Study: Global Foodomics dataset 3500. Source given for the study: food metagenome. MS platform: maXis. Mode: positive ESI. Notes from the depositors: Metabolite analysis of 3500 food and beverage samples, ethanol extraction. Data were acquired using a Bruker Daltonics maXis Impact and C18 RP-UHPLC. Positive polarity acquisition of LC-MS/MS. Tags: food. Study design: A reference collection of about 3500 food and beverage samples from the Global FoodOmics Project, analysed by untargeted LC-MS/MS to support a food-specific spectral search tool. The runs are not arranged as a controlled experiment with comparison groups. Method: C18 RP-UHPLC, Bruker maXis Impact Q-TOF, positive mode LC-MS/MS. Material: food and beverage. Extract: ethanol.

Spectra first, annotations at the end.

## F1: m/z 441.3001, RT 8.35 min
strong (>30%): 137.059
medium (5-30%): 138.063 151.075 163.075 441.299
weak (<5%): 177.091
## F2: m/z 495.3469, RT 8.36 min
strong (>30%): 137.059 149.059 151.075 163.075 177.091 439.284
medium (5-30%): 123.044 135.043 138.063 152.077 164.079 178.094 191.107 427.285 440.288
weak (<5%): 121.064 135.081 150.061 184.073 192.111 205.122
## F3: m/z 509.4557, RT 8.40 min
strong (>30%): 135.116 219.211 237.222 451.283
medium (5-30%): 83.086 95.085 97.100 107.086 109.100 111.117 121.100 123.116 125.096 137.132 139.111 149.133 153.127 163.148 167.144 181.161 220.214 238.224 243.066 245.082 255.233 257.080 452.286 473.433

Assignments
F1 (441.3001): Fragment formulas: 163.075 C10H11O2+, 151.075 C9H11O2+, 137.059 C8H9O2+. Composition C28H41O4+; not identified further. Class: Phenols. (p = 0.99)
F2 (495.3469): Composition C32H47O4+; not identified further. (p = 1.00)
F3 (509.4557): Assigned ions: 237.222 C16H29O+, 219.211 C16H27+, 149.133 C11H17+, 135.116 C10H15+. Composition C32H61O4+; not identified further. Class: Fatty Acyls. (p = 1.00)
